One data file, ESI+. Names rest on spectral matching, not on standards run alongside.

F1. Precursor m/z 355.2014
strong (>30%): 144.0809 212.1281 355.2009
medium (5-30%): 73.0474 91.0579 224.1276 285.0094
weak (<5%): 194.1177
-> [M+H]+, C21H26N2O3, COC(=O)C1C(O)CCC2CN3CCc4c([nH]c5ccccc45)C3CC21, Yohimbine [level 2]. Class: Alkaloids and derivatives > Yohimbine alkaloids. Elutes at 283 s.
Assigned peaks: m/z 144.0809 C10H10N+; m/z 194.1177 C11H16NO2+; m/z 212.1281 C11H18NO3+; m/z 224.1276 C12H18NO3+; m/z 355.2009 C21H27N2O3+ (precursor)

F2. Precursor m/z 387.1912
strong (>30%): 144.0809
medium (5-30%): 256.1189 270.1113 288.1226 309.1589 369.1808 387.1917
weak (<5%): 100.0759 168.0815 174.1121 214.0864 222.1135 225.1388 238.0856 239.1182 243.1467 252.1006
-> Ion C21H27N2O5+, likely [M+H]+ of C21H26N2O5; structure open. Confidence 0.96. Elutes at 284 s.
Assigned peaks: m/z 100.0759 C5H10NO+; m/z 144.0809 C10H10N+; m/z 168.0815 C12H10N+; m/z 174.1121 C8H16NO3+; m/z 225.1388 C15H17N2+; m/z 256.1189 C12H18NO5+; m/z 288.1226 C16H18NO4+; m/z 369.1808 C21H25N2O4+; m/z 387.1917 C21H27N2O5+ (precursor)

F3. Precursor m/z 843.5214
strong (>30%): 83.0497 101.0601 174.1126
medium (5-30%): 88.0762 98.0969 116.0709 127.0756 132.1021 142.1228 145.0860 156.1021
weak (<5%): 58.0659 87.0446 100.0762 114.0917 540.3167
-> Neutral formula C43H74N2O14 ([M+H]+); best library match Spiramycin, SMILES C1(C)OC(OC2C=CC=CCC(C)OC(=O)CC(O)C(OC)C(OC3OC(C)C(OC4CC(C)(O)C(O)C(C)O4)C(N(C)C)C3O)C(CC=O)CC2C)CCC1N(C)C. Belongs to Organic oxygen compounds > Organooxygen compounds. Elutes at 285 s.
Assigned peaks: m/z 83.0497 C5H7O+; m/z 87.0446 C4H7O2+; m/z 88.0762 C4H10NO+; m/z 98.0969 C6H12N+; m/z 100.0762 C5H10NO+; m/z 101.0601 C5H9O2+; m/z 114.0917 C6H12NO+; m/z 116.0709 C5H10NO2+; m/z 127.0756 C7H11O2+; m/z 132.1021 C6H14NO2+; m/z 142.1228 C8H16NO+; m/z 145.0860 C7H13O3+; m/z 156.1021 C8H14NO2+; m/z 174.1126 C8H16NO3+; m/z 540.3167 C28H46NO9+

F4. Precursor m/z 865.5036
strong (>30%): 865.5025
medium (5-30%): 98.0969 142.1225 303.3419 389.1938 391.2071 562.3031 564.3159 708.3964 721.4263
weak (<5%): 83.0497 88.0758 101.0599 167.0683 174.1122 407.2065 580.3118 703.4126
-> C43H74N2O14, [M+Na]+: Spiramycin or an isomer (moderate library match). COC1C(O)CC(=O)OC(C)CC=CC=CC(OC2CCC(N(C)C)C(C)O2)C(C)CC(CC=O)C1OC1OC(C)C(OC2CC(C)(O)C(O)C(C)O2)C(N(C)C)C1O. Belongs to Organic oxygen compounds > Organooxygen compounds. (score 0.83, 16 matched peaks). Elutes at 286 s.
Assigned peaks: m/z 83.0497 C5H7O+; m/z 88.0758 C4H10NO+; m/z 98.0969 C6H12N+; m/z 101.0599 C5H9O2+; m/z 142.1225 C8H16NO+; m/z 174.1122 C8H16NO3+; m/z 389.1938 C20H30NaO6+; m/z 407.2065 C22H31O7+; m/z 562.3031 C30H44NO9+; m/z 580.3118 C30H46NO10+; m/z 865.5025 C43H74N2NaO14+ (precursor)

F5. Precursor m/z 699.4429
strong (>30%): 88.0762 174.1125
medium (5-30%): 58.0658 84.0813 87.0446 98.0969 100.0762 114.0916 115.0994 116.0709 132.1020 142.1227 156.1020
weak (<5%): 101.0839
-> [M+H]+ of C36H62N2O11; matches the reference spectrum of COC1C(O)CC(=O)OC(C)CC=CC=CC(OC2CCC(N(C)C)C(C)O2)C(C)CC(CC=O)C1OC1OC(C)C(O)C(N(C)C)C1O. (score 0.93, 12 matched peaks). Elutes at 287 s.
Assigned peaks: m/z 84.0813 C5H10N+; m/z 88.0762 C4H10NO+; m/z 98.0969 C6H12N+; m/z 100.0762 C5H10NO+; m/z 114.0916 C6H12NO+; m/z 116.0709 C5H10NO2+; m/z 132.1020 C6H14NO2+; m/z 142.1227 C8H16NO+; m/z 156.1020 C8H14NO2+; m/z 174.1125 C8H16NO3+

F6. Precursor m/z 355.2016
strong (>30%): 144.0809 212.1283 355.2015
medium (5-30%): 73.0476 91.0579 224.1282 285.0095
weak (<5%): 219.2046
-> Ion formula C21H27N2O3+; adduct and structure open. Class: Corynanthean-type alkaloids. Confidence 1.00. Elutes at 289 s.
Assigned peaks: m/z 144.0809 C10H10N+; m/z 212.1283 C11H18NO3+; m/z 224.1282 C12H18NO3+; m/z 355.2015 C21H27N2O3+ (precursor)

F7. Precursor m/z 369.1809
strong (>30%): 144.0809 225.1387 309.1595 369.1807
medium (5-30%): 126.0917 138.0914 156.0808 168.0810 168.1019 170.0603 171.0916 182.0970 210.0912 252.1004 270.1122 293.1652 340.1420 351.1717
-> Ion formula C21H25N2O4+; adduct and structure open. Confidence 1.00. Elutes at 290 s.
Assigned peaks: m/z 126.0917 C7H12NO+; m/z 138.0914 C8H12NO+; m/z 144.0809 C10H10N+; m/z 156.0808 C11H10N+; m/z 168.0810 C12H10N+; m/z 168.1019 C9H14NO2+; m/z 170.0603 C11H8NO+; m/z 171.0916 C11H11N2+; m/z 182.0970 C13H12N+; m/z 210.0912 C14H12NO+; m/z 225.1387 C15H17N2+; m/z 270.1122 C16H16NO3+; m/z 293.1652 C19H21N2O+; m/z 309.1595 C19H21N2O2+; m/z 340.1420 C19H20N2O4+•; m/z 351.1717 C21H23N2O3+; m/z 369.1807 C21H25N2O4+ (precursor)

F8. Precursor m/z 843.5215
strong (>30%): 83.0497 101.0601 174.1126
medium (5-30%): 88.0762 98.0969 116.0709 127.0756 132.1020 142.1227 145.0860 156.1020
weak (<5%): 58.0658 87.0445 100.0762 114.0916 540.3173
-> Neutral formula C43H74N2O14 ([M+H]+); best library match Spiramycin, SMILES COC1C(O)CC(=O)OC(C)CC=CC=CC(OC2CCC(N(C)C)C(C)O2)C(C)CC(CC=O)C1OC1OC(C)C(OC2CC(C)(O)C(O)C(C)O2)C(N(C)C)C1O. Belongs to Organooxygen compounds. Elutes at 291 s.
Assigned peaks: m/z 83.0497 C5H7O+; m/z 87.0445 C4H7O2+; m/z 88.0762 C4H10NO+; m/z 98.0969 C6H12N+; m/z 100.0762 C5H10NO+; m/z 101.0601 C5H9O2+; m/z 114.0916 C6H12NO+; m/z 116.0709 C5H10NO2+; m/z 127.0756 C7H11O2+; m/z 132.1020 C6H14NO2+; m/z 142.1227 C8H16NO+; m/z 145.0860 C7H13O3+; m/z 156.1020 C8H14NO2+; m/z 174.1126 C8H16NO3+; m/z 540.3173 C28H46NO9+

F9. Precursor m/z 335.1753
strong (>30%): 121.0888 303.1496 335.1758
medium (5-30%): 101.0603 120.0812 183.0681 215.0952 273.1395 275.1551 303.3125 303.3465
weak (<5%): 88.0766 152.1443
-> Ion formula C21H23N2O2+; adduct and structure open. Confidence 1.00. Elutes at 291 s.
Assigned peaks: m/z 88.0766 C4H10NO+; m/z 101.0603 C5H9O2+; m/z 120.0812 C8H10N+; m/z 121.0888 C8H11N+•; m/z 273.1395 C19H17N2+; m/z 275.1551 C19H19N2+; m/z 303.1496 C20H19N2O+; m/z 335.1758 C21H23N2O2+ (precursor)
Ranked candidates for C21H22N2O2 [M+H]+: C=CC12C=CCN3CCC4(C(=C(C(=O)OC)C1)Nc1ccccc14)C32: 0.14; other: 0.86

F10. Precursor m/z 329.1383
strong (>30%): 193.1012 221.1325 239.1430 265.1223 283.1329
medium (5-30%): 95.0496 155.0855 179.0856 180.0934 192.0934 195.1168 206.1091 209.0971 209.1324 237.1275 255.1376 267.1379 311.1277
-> Ion formula C19H21O5+; adduct and structure open. Class: Prenol lipids. Confidence 1.00. Elutes at 293 s.
Assigned peaks: m/z 95.0496 C6H7O+; m/z 155.0855 C12H11+; m/z 179.0856 C14H11+; m/z 180.0934 C14H12+•; m/z 192.0934 C15H12+•; m/z 193.1012 C15H13+; m/z 195.1168 C15H15+; m/z 206.1091 C16H14+•; m/z 209.0971 C15H13O+; m/z 209.1324 C16H17+; m/z 221.1325 C17H17+; m/z 237.1275 C17H17O+; m/z 239.1430 C17H19O+; m/z 255.1376 C17H19O2+; m/z 265.1223 C18H17O2+; m/z 267.1379 C18H19O2+; m/z 283.1329 C18H19O3+; m/z 311.1277 C19H19O4+

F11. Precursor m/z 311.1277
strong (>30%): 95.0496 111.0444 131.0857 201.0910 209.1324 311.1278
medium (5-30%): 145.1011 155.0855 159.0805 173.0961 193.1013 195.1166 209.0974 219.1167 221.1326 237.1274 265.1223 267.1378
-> Ion formula C19H19O4+; adduct and structure open. Confidence 1.00. Elutes at 293 s.
Assigned peaks: m/z 95.0496 C6H7O+; m/z 111.0444 C6H7O2+; m/z 131.0857 C10H11+; m/z 145.1011 C11H13+; m/z 155.0855 C12H11+; m/z 159.0805 C11H11O+; m/z 173.0961 C12H13O+; m/z 193.1013 C15H13+; m/z 195.1166 C15H15+; m/z 201.0910 C13H13O2+; m/z 209.1324 C16H17+; m/z 219.1167 C17H15+; m/z 221.1326 C17H17+; m/z 237.1274 C17H17O+; m/z 265.1223 C18H17O2+; m/z 267.1378 C18H19O2+; m/z 311.1278 C19H19O4+ (precursor)

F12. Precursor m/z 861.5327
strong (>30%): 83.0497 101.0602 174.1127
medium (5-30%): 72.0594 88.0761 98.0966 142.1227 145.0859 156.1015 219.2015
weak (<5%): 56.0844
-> Ion formula C43H77N2O15+; adduct and structure open. Confidence 1.00. Elutes at 294 s.
Assigned peaks: m/z 83.0497 C5H7O+; m/z 88.0761 C4H10NO+; m/z 98.0966 C6H12N+; m/z 101.0602 C5H9O2+; m/z 142.1227 C8H16NO+; m/z 145.0859 C7H13O3+; m/z 156.1015 C8H14NO2+; m/z 174.1127 C8H16NO3+

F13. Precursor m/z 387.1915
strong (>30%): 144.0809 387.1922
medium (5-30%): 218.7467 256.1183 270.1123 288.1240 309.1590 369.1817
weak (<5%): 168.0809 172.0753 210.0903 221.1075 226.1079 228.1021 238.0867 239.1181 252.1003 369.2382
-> Ion C21H27N2O5+, likely [M+H]+ of C21H26N2O5; structure open. Confidence 0.97. Elutes at 295 s.
Assigned peaks: m/z 144.0809 C10H10N+; m/z 238.0867 C15H12NO2+; m/z 256.1183 C12H18NO5+; m/z 270.1123 C16H16NO3+; m/z 288.1240 C16H18NO4+; m/z 369.1817 C21H25N2O4+; m/z 387.1922 C21H27N2O5+ (precursor)

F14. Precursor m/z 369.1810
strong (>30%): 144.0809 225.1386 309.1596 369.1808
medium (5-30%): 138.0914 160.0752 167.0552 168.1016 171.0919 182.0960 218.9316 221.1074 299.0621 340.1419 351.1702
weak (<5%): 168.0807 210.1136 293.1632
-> Ion formula C21H25N2O4+; adduct and structure open. Confidence 1.00. Elutes at 295 s.
Assigned peaks: m/z 138.0914 C8H12NO+; m/z 144.0809 C10H10N+; m/z 160.0752 C10H10NO+; m/z 168.0807 C12H10N+; m/z 168.1016 C9H14NO2+; m/z 171.0919 C11H11N2+; m/z 182.0960 C13H12N+; m/z 210.1136 C11H16NO3+; m/z 221.1074 C15H13N2+; m/z 225.1386 C15H17N2+; m/z 309.1596 C19H21N2O2+; m/z 340.1419 C19H20N2O4+•; m/z 351.1702 C21H23N2O3+; m/z 369.1808 C21H25N2O4+ (precursor)

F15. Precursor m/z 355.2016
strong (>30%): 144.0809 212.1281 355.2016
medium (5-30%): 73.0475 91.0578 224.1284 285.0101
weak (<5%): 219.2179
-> Ion formula C21H27N2O3+; adduct and structure open. Class: Corynanthean-type alkaloids. Confidence 1.00. Elutes at 295 s.
Assigned peaks: m/z 144.0809 C10H10N+; m/z 212.1281 C11H18NO3+; m/z 224.1284 C12H18NO3+; m/z 355.2016 C21H27N2O3+ (precursor)

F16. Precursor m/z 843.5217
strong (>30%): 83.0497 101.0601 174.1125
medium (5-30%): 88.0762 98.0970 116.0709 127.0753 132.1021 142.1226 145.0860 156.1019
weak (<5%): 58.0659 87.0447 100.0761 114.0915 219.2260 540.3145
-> [M+H]+ of Spiramycin (C43H74N2O14); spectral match. COC1C(O)CC(=O)OC(C)CC=CC=CC(OC2CCC(N(C)C)C(C)O2)C(C)CC(CC=O)C1OC1OC(C)C(OC2CC(C)(O)C(O)C(C)O2)C(N(C)C)C1O Stereochemistry is not determined. Belongs to Organooxygen compounds. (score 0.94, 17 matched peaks). Elutes at 296 s.
Assigned peaks: m/z 83.0497 C5H7O+; m/z 87.0447 C4H7O2+; m/z 88.0762 C4H10NO+; m/z 98.0970 C6H12N+; m/z 100.0761 C5H10NO+; m/z 101.0601 C5H9O2+; m/z 114.0915 C6H12NO+; m/z 116.0709 C5H10NO2+; m/z 127.0753 C7H11O2+; m/z 132.1021 C6H14NO2+; m/z 142.1226 C8H16NO+; m/z 145.0860 C7H13O3+; m/z 156.1019 C8H14NO2+; m/z 174.1125 C8H16NO3+

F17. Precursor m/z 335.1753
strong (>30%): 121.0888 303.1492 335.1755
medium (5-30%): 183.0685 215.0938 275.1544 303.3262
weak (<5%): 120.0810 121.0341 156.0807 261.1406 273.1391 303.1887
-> Ion formula C21H23N2O2+; adduct and structure open. Confidence 1.00. Elutes at 296 s.
Assigned peaks: m/z 120.0810 C8H10N+; m/z 121.0888 C8H11N+•; m/z 156.0807 C11H10N+; m/z 273.1391 C19H17N2+; m/z 275.1544 C19H19N2+; m/z 303.1492 C20H19N2O+; m/z 335.1755 C21H23N2O2+ (precursor)
Ranked candidates for C21H22N2O2 [M+H]+: C=CC12C=CCN3CCC4(C(=C(C(=O)OC)C1)Nc1ccccc14)C32: 0.14; other: 0.86

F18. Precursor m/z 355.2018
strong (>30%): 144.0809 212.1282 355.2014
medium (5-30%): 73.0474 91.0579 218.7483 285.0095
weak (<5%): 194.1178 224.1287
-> Ion formula C21H27N2O3+; adduct and structure open. Class: Corynanthean-type alkaloids. Confidence 1.00. Elutes at 301 s.
Assigned peaks: m/z 144.0809 C10H10N+; m/z 212.1282 C11H18NO3+; m/z 224.1287 C12H18NO3+; m/z 355.2014 C21H27N2O3+ (precursor)

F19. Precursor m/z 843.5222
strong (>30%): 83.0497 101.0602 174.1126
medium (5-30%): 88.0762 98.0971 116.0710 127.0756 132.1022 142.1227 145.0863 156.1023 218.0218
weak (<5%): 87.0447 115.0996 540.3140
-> Putatively Spiramycin (C43H74N2O14, [M+H]+): COC1C(O)CC(=O)OC(C)CC=CC=CC(OC2CCC(N(C)C)C(C)O2)C(C)CC(CC=O)C1OC1OC(C)C(OC2CC(C)(O)C(O)C(C)O2)C(N(C)C)C1O. Class: Organic oxygen compounds / Organooxygen compounds. Elutes at 302 s.
Assigned peaks: m/z 83.0497 C5H7O+; m/z 87.0447 C4H7O2+; m/z 88.0762 C4H10NO+; m/z 98.0971 C6H12N+; m/z 101.0602 C5H9O2+; m/z 116.0710 C5H10NO2+; m/z 127.0756 C7H11O2+; m/z 132.1022 C6H14NO2+; m/z 142.1227 C8H16NO+; m/z 145.0863 C7H13O3+; m/z 156.1023 C8H14NO2+; m/z 174.1126 C8H16NO3+

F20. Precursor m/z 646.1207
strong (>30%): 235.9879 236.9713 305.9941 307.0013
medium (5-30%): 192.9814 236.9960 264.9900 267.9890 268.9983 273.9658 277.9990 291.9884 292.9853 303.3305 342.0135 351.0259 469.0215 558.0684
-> Not annotated. Elutes at 302 s.

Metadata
Acquired on: Q Exactive HF
Preparation in this study: Mixture of known natural product standards analysed on a Q Exactive HF with DDA MS/MS or all-ion fragmentation.
Sample: run type: standard; material: mixture of known natural products; method: data dependent acquisition MS/MS (DDA), Q Exactive HF
Project: DDA MS/MS and AIF of a mixture of known Natural Products.
Accession: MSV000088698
